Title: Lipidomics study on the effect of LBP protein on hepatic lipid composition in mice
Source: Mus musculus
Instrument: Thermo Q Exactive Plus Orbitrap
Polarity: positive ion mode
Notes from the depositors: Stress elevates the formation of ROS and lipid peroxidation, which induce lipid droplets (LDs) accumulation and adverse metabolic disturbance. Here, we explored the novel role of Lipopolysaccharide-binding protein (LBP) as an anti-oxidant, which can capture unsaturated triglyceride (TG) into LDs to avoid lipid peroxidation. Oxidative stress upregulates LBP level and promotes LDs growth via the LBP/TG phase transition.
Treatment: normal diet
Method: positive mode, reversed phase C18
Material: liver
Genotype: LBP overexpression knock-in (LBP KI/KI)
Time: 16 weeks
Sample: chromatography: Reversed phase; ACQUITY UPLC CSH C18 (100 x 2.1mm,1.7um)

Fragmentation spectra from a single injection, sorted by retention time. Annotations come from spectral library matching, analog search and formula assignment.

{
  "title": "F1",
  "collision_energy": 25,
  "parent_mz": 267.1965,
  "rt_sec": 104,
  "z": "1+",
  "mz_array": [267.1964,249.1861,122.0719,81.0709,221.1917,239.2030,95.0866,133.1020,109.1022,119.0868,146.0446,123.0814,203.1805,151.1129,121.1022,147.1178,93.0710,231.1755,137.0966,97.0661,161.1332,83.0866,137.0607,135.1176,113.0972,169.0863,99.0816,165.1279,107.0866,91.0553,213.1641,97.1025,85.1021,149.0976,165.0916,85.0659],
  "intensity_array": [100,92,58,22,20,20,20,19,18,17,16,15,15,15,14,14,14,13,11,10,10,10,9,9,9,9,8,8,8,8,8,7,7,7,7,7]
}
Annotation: Composition C16H27O3+; not identified further. (p = 1.00).
Peaks: 267.1964 C16H27O3+ (precursor); 249.1861 C16H25O2+; 239.2030 C15H27O2+; 231.1755 C16H23O+; 221.1917 C15H25O+; 203.1805 C15H23+; 165.1279 C11H17O+; 165.0916 C10H13O2+; 161.1332 C12H17+; 151.1129 C10H15O+; 149.0976 C10H13O+; 147.1178 C11H15+; 137.0966 C9H13O+; 137.0607 C8H9O2+; 135.1176 C10H15+; 133.1020 C10H13+; 123.0814 C8H11O+; 121.1022 C9H13+; 119.0868 C9H11+; 113.0972 C7H13O+; 109.1022 C8H13+; 107.0866 C8H11+; 99.0816 C6H11O+; 97.1025 C7H13+; 97.0661 C6H9O+; 95.0866 C7H11+; 93.0710 C7H9+; 91.0553 C7H7+; 85.1021 C6H13+; 85.0659 C5H9O+; 83.0866 C6H11+; 81.0709 C6H9+

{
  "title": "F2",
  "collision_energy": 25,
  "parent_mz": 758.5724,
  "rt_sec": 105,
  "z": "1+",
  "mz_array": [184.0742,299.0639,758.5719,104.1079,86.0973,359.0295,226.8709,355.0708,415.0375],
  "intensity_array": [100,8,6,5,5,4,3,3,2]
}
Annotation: phosphatidylcholine; PC 34:2; C42H80NO8P; [M+H]+. Sum composition; the individual chains are not resolved.
Peaks: 758.5719 C42H81NO8P+ (precursor); 184.0742 C5H15NO4P+; 104.1079 C5H14NO+; 86.0973 C5H12N+

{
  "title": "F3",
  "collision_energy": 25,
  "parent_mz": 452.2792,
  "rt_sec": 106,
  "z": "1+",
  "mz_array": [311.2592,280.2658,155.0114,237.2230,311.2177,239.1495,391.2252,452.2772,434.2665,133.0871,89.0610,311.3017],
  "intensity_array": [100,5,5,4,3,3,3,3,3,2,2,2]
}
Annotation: Lipid: LPE 16:1 (C21H42NO7P, [M+H]+).
Peaks: 452.2772 C21H43NO7P+ (precursor); 280.2658 C18H34NO+; 155.0114 C3H8O5P+

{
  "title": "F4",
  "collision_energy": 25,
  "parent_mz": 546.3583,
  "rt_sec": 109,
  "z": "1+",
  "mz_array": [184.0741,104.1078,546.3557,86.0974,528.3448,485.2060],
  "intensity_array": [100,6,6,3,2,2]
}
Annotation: LPC 20:3, C28H52NO7P, [M+H]+; lysophosphatidylcholine by its class-specific fragments.
Peaks: 546.3557 C28H53NO7P+ (precursor); 184.0741 C5H15NO4P+; 104.1078 C5H14NO+

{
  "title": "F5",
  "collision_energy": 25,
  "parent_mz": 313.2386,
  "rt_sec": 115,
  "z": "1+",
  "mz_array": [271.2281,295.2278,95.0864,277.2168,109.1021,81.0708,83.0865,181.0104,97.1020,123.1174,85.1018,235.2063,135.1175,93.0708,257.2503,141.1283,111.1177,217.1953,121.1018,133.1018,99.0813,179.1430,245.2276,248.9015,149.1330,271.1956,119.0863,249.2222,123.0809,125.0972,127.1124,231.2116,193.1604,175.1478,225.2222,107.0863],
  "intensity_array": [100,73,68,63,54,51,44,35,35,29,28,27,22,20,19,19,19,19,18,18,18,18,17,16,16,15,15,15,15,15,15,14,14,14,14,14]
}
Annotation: Composition C18H33O4+; not identified further. (p = 0.99).
Peaks: 271.2281 C16H31O3+; 257.2503 C16H33O2+; 225.2222 C15H29O+; 193.1604 C13H21O+; 149.1330 C11H17+; 141.1283 C9H17O+; 135.1175 C10H15+; 133.1018 C10H13+; 127.1124 C8H15O+; 125.0972 C8H13O+; 123.1174 C9H15+; 123.0809 C8H11O+; 121.1018 C9H13+; 119.0863 C9H11+; 111.1177 C8H15+; 109.1021 C8H13+; 107.0863 C8H11+; 99.0813 C6H11O+; 97.1020 C7H13+; 95.0864 C7H11+; 93.0708 C7H9+; 85.1018 C6H13+; 83.0865 C6H11+; 81.0708 C6H9+

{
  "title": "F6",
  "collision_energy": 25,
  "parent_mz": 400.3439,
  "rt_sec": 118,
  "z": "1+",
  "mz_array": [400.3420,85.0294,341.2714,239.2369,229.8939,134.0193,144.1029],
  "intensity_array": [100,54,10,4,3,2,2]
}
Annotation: CAR 16:0, C23H45NO4, [M+H]+; acylcarnitine by its class-specific fragments.
Peaks: 400.3420 C23H46NO4+ (precursor); 341.2714 C20H37O4+; 85.0294 C4H5O2+

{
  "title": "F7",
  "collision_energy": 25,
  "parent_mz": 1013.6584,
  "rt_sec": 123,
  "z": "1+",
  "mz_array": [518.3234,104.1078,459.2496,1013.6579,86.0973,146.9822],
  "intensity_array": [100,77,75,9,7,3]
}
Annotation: Composition C48H100N2NaO14P2+; not identified further. Likely class: Glycerophospholipids. (p = 0.99).
Peaks: 1013.6579 C48H100N2NaO14P2+ (precursor); 104.1078 C5H14NO+; 86.0973 C5H12N+

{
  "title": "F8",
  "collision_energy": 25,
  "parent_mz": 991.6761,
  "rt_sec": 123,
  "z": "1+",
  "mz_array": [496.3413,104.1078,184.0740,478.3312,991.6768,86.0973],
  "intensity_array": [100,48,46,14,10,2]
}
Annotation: Composition C48H101N2O14P2+; not identified further. Likely class: Glycerophospholipids. (p = 0.99).
Peaks: 991.6768 C48H101N2O14P2+ (precursor); 478.3312 C28H46O6+•; 184.0740 C5H15NO4P+; 104.1078 C5H14NO+

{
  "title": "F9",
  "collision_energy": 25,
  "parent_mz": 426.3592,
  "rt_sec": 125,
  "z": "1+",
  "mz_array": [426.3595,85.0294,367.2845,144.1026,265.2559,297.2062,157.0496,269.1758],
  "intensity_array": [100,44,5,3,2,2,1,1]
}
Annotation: Composition C25H48NO4+; not identified further. Likely class: Fatty Acyls. (p = 1.00).
Peaks: 426.3595 C25H48NO4+ (precursor); 265.2559 C18H33O+; 144.1026 C7H14NO2+; 85.0294 C4H5O2+

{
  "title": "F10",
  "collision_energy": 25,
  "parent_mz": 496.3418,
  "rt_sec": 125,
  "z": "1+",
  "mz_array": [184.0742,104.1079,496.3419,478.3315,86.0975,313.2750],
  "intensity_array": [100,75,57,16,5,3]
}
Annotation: LPC 16:0, C24H50NO7P, [M+H]+; lysophosphatidylcholine by its class-specific fragments.
Peaks: 496.3419 C24H51NO7P+ (precursor); 478.3315 C24H49NO6P+; 184.0742 C5H15NO4P+; 104.1079 C5H14NO+; 86.0975 C5H12N+

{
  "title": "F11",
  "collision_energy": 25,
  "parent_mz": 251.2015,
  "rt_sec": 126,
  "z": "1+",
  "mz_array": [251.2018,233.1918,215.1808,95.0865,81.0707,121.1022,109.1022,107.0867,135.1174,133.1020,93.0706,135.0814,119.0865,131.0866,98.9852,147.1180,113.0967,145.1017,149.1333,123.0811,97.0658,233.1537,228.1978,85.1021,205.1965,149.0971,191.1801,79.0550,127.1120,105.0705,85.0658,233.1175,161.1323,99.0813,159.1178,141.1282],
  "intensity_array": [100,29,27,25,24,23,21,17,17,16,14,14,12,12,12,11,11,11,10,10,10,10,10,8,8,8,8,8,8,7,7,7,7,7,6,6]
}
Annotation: Composition C16H27O2+; not identified further. (p = 1.00).
Peaks: 251.2018 C16H27O2+ (precursor); 233.1918 C16H25O+; 215.1808 C16H23+; 205.1965 C15H25+; 191.1801 C14H23+; 149.1333 C11H17+; 149.0971 C10H13O+; 147.1180 C11H15+; 141.1282 C9H17O+; 135.1174 C10H15+; 135.0814 C9H11O+; 133.1020 C10H13+; 131.0866 C10H11+; 127.1120 C8H15O+; 123.0811 C8H11O+; 121.1022 C9H13+; 119.0865 C9H11+; 113.0967 C7H13O+; 109.1022 C8H13+; 107.0867 C8H11+; 105.0705 C8H9+; 99.0813 C6H11O+; 97.0658 C6H9O+; 95.0865 C7H11+; 93.0706 C7H9+; 85.1021 C6H13+; 85.0658 C5H9O+; 81.0707 C6H9+; 79.0550 C6H7+

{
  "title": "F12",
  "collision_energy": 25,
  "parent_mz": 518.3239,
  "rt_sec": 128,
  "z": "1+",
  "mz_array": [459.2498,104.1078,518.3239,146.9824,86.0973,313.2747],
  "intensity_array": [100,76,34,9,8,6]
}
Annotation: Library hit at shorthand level: LPC 16:0 | C24H50NO7P | [M+Na]+. (lysophosphatidylcholine).
Peaks: 518.3239 C24H50NNaO7P+ (precursor); 146.9824 C2H5NaO4P+; 104.1078 C5H14NO+; 86.0973 C5H12N+

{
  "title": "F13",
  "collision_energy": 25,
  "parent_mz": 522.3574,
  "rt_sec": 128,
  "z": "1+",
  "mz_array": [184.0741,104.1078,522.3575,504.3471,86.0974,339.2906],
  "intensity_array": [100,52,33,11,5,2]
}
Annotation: Lipid: LPC 18:1 (C26H52NO7P, [M+H]+).
Peaks: 522.3575 C26H53NO7P+ (precursor); 184.0741 C5H15NO4P+; 104.1078 C5H14NO+; 86.0974 C5H12N+

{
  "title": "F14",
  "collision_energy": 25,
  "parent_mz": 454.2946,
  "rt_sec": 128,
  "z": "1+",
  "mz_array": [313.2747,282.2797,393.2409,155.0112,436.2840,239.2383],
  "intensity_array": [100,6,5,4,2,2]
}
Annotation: [M+H]+ of LPE 16:0, C21H44NO7P (rule-based lipid annotation).

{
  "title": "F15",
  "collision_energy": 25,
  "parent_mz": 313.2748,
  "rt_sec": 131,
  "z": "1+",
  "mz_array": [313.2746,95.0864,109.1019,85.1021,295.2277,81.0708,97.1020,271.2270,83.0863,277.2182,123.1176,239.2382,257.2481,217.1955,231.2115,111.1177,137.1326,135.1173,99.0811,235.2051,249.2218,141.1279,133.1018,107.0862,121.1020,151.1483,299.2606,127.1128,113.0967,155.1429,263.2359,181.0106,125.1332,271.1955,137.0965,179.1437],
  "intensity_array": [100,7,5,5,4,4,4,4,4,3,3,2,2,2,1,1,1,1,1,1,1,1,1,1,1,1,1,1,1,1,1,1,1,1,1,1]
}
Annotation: Composition C19H37O3+; not identified further. Possibly formed in the source. (p = 0.99).
Peaks: 313.2746 C19H37O3+ (precursor); 299.2606 C18H35O3+; 239.2382 C16H31O+; 141.1279 C9H17O+; 137.0965 C9H13O+; 135.1173 C10H15+; 133.1018 C10H13+; 127.1128 C8H15O+; 125.1332 C9H17+; 123.1176 C9H15+; 121.1020 C9H13+; 113.0967 C7H13O+; 111.1177 C8H15+; 109.1019 C8H13+; 107.0862 C8H11+; 99.0811 C6H11O+; 97.1020 C7H13+; 95.0864 C7H11+; 85.1021 C6H13+; 83.0863 C6H11+; 81.0708 C6H9+

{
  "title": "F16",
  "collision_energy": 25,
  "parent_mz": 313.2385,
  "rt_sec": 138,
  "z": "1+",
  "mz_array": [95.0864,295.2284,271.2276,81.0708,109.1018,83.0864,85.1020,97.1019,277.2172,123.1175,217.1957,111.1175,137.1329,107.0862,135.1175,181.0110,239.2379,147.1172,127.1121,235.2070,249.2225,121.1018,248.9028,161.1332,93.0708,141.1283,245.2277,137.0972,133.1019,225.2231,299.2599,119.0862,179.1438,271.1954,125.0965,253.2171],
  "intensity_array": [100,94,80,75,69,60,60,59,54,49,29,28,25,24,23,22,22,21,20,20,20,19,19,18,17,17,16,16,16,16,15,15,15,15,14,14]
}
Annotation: Composition C18H33O4+; not identified further. (p = 0.98).
Peaks: 295.2284 C18H31O3+; 249.2225 C17H29O+; 235.2070 C16H27O+; 225.2231 C15H29O+; 179.1438 C12H19O+; 161.1332 C12H17+; 147.1172 C11H15+; 141.1283 C9H17O+; 137.1329 C10H17+; 137.0972 C9H13O+; 135.1175 C10H15+; 133.1019 C10H13+; 127.1121 C8H15O+; 125.0965 C8H13O+; 123.1175 C9H15+; 121.1018 C9H13+; 119.0862 C9H11+; 111.1175 C8H15+; 109.1018 C8H13+; 107.0862 C8H11+; 97.1019 C7H13+; 95.0864 C7H11+; 93.0708 C7H9+; 85.1020 C6H13+; 83.0864 C6H11+; 81.0708 C6H9+

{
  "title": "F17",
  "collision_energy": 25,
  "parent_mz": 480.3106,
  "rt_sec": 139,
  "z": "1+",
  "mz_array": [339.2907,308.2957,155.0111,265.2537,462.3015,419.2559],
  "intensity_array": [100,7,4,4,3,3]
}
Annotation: Lipid: LPE 18:1 (C23H46NO7P, [M+H]+).
Peaks: 155.0111 C3H8O5P+

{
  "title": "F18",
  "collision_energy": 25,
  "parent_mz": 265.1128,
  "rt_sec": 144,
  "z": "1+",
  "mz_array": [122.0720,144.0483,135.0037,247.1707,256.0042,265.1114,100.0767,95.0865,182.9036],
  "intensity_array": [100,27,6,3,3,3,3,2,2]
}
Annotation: Composition C12H17N4OS+; not identified further. (p = 1.00).
Peaks: 265.1114 C12H17N4OS+ (precursor); 144.0483 C6H10NOS+; 122.0720 C6H8N3+
